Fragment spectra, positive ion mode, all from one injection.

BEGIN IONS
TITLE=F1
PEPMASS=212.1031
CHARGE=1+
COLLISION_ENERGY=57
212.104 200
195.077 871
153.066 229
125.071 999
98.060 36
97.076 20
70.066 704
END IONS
Composition C9H14N3O3+; not identified further. Class: Carboxylic acids and derivatives. Possibly formed in the source. Confidence 1.00. RT = 83 s.
Peak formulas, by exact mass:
  70.066: C4H8N+ (C5H6N2O3 lost)
  125.071: C6H9N2O+ (C3H5NO2 lost)
  153.066: C7H9N2O2+ (C2H5NO lost)
  195.077: C9H11N2O3+ (NH3 lost)
  212.104: precursor

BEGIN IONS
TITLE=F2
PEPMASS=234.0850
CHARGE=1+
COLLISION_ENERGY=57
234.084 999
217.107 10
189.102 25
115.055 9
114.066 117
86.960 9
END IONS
Ion C9H13N3NaO3+, likely [M+Na]+ of C9H13N3O3; structure open. Class: Carboxylic acids and derivatives. This ion alone may not settle the call. Confidence 0.91. RT = 83 s.
Peak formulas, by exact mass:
  114.066: C4H8N3O+ (C5H5NaO2 lost)
  234.084: precursor

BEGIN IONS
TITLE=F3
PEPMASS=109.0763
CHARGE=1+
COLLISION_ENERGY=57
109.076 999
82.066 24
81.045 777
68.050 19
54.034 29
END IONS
Composition C6H9N2+; not identified further. Confidence 1.00. RT = 83 s.
Peak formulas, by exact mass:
  81.045: C4H5N2+ (C2H4 lost)
  109.076: precursor

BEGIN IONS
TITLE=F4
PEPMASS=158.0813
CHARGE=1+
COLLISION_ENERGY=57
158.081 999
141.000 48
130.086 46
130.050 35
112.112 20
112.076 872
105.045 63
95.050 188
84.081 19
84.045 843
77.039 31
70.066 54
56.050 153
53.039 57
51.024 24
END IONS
Composition C7H12NO3+; not identified further. Confidence 1.00. RT = 83 s.
Peak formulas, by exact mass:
  53.039: C4H5+ (C3H7NO3 lost)
  56.050: C3H6N+ (C4H6O3 lost)
  70.066: C4H8N+ (C3H4O3 lost)
  84.045: C4H6NO+ (C3H6O2 lost)
  95.050: C6H7O+ (CH5NO2 lost)
  112.076: C6H10NO+ (CH2O2 lost)
  130.050: C5H8NO3+ (C2H4 lost)
  130.086: C6H12NO2+ (CO lost)
  158.081: precursor

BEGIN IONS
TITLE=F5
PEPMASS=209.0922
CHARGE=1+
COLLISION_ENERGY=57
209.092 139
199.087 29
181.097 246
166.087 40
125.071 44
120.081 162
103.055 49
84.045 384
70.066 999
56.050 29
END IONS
Composition C10H13N2O3+; not identified further. Confidence 0.99. RT = 84 s.
Peak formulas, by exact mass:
  70.066: C4H8N+ (C6H5NO3 lost)
  84.045: C4H6NO+ (C6H7NO2 lost)
  103.055: C8H7+ (C2H6N2O3 lost)
  120.081: C8H10N+ (C2H3NO3 lost)
  125.071: C6H9N2O+ (C4H4O2 lost)
  166.087: C9H12NO2+ (HNCO lost)
  181.097: C9H13N2O2+ (CO lost)
  209.092: precursor

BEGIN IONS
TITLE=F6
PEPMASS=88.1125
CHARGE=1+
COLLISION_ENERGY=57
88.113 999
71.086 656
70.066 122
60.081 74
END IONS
Composition C5H14N+; not identified further. Confidence 0.93. RT = 84 s.
Peak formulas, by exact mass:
  60.081: C3H10N+ (C2H4 lost)
  71.086: C5H11+ (NH3 lost)
  88.113: precursor
Structure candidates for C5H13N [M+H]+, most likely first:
  Isoamylamine, CC(C)CCN: 37%
  2-Methylbutylamine, CCC(C)CN: 20%
  Pentylamine, CCCCCN: 14%
  something else: 29%

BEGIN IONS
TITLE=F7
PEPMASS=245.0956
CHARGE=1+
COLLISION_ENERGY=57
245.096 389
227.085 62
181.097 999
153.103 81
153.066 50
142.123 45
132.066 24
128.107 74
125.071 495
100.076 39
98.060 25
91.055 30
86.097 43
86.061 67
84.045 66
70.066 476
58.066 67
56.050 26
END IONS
Ion C10H17N2O3S+, likely [M+H]+ of C10H16N2O3S; structure open. Confidence 0.97. RT = 84 s.
Peak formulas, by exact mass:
  58.066: C3H8N+ (C7H9NO3S lost)
  70.066: C4H8N+ (C6H9NO3S lost)
  84.045: C4H6NO+ (C6H11NO2S lost)
  86.061: C4H8NO+ (C6H9NO2S lost)
  86.097: C5H12N+ (C5H5NO3S lost)
  125.071: C6H9N2O+ (C4H8O2S lost)
  128.107: C7H14NO+ (C3H3NO2S lost)
  142.123: C8H16NO+ (C2HNO2S lost)
  153.066: C7H9N2O2+ (C3H8OS lost)
  153.103: C8H13N2O+ (C2H4O2S lost)
  181.097: C9H13N2O2+ (CH4OS lost)
  227.085: C10H15N2O2S+ (H2O lost)
  245.096: precursor
Structure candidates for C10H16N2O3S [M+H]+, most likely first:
  Cyclo(L-Pro-OMet), C[S+]([O-])CCC1NC(=O)C2CCCN2C1=O: 49%
  something else: 51%

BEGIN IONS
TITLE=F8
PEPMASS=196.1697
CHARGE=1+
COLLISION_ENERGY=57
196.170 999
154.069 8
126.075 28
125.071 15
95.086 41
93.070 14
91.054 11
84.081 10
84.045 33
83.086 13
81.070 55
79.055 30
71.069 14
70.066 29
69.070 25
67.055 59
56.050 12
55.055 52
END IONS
Composition C12H22NO+; not identified further. Confidence 1.00. RT = 84 s.
Peak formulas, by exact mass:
  55.055: C4H7+ (C8H15NO lost)
  56.050: C3H6N+ (C9H16O lost)
  67.055: C5H7+ (C7H15NO lost)
  69.070: C5H9+ (C7H13NO lost)
  70.066: C4H8N+ (C8H14O lost)
  79.055: C6H7+ (C6H15NO lost)
  81.070: C6H9+ (C6H13NO lost)
  83.086: C6H11+ (C6H11NO lost)
  84.045: C4H6NO+ (C8H16 lost)
  84.081: C5H10N+ (C7H12O lost)
  91.054: C7H7+ (C5H15NO lost)
  93.070: C7H9+ (C5H13NO lost)
  95.086: C7H11+ (C5H11NO lost)
  196.170: precursor

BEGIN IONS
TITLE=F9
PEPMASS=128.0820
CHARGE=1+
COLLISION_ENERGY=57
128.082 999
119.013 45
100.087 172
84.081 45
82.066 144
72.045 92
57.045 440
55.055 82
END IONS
Composition C5H10N3O+; not identified further. Confidence 1.00. RT = 84 s.
Peak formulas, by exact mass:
  55.055: C4H7+ (CH3N3O lost)
  57.045: C2H5N2+ (C3H5NO lost)
  72.045: C3H6NO+ (C2H4N2 lost)
  100.087: C4H10N3+ (CO lost)
  128.082: precursor
Structure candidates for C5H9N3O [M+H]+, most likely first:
  2-imino-1,5-dimethylimidazolidin-4-one, CC1C(=O)NC(=N)N1C: 8%
  2-imino-1,3-dimethylimidazolidin-4-one, CN1CC(=O)N(C)C1=N: 6%
  5-methyl-2-methyliminoimidazolidin-4-one, CN=C1NC(=O)C(C)N1: 5%
  something else: 81%

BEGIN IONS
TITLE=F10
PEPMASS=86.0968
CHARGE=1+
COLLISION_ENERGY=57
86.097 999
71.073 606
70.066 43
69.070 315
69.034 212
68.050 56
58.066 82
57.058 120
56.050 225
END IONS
Composition C5H12N+; not identified further. Confidence 1.00. RT = 85 s.
Peak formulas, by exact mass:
  56.050: C3H6N+ (C2H6 lost)
  58.066: C3H8N+ (C2H4 lost)
  69.070: C5H9+ (NH3 lost)
  70.066: C4H8N+ (CH4 lost)
  86.097: precursor

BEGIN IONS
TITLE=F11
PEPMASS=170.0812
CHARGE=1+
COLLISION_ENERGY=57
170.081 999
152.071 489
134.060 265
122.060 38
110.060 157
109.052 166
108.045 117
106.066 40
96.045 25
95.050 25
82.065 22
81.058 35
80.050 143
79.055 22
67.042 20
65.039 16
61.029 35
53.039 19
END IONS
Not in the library, but it fragments like Ginkgotoxin (COCc1c(CO)cnc(C)c1O) offset by -14.0157 = -CH2. Ion C8H12NO3+, neutral C8H11NO3. Most simply one CH2 fewer (demethylated form or lower homolog), position undetermined. The formula is firmer than the structure. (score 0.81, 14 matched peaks). RT = 85 s.
Peak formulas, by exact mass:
  53.039: C4H5+ (C4H7NO3 lost)
  65.039: C5H5+ (C3H7NO3 lost)
  79.055: C6H7+ (C2H5NO3 lost)
  80.050: C5H6N+ (C3H6O3 lost)
  82.065: C5H8N+ (C3H4O3 lost)
  95.050: C6H7O+ (C2H5NO2 lost)
  96.045: C5H6NO+ (C3H6O2 lost)
  106.066: C7H8N+ (CH2O2 + H2O lost)
  109.052: C6H7NO+•
  110.060: C6H8NO+ (C2H4O2 lost)
  134.060: C8H8NO+ (2 H2O lost)
  152.071: C8H10NO2+ (H2O lost)
  170.081: precursor

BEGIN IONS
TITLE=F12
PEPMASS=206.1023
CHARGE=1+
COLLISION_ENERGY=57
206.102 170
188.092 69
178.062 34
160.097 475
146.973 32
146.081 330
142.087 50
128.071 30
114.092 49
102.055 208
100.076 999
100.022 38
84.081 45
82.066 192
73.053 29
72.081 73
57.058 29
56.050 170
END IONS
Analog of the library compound (CC(NC(C(=O)O)C(C)O)C(=O)O); mass difference +14.0157, +CH2. So [M+H]+ of C8H15NO5. The scaffold is a hypothesis. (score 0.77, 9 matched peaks). RT = 85 s.
Peak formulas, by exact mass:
  56.050: C3H6N+ (C5H10O5 lost)
  82.066: C5H8N+ (C3H8O5 lost)
  84.081: C5H10N+ (C3H6O5 lost)
  100.076: C5H10NO+ (C3H6O4 lost)
  102.055: C4H8NO2+ (C4H8O3 lost)
  114.092: C6H12NO+ (C2H4O4 lost)
  128.071: C6H10NO2+ (C2H6O3 lost)
  142.087: C7H12NO2+ (CH2O2 + H2O lost)
  146.081: C6H12NO3+ (C2H4O2 lost)
  160.097: C7H14NO3+ (CH2O2 lost)
  188.092: C8H14NO4+ (H2O lost)
  206.102: precursor

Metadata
Mass spectrometer: Thermo Q Exactive HF hybrid Orbitrap
Material: bacterial growth medium
Dose: 20 µM
Treatment: Chlorpromazinehydrochloride
Medium: Brain Heart Infusion
Run type: medium control
Dataset: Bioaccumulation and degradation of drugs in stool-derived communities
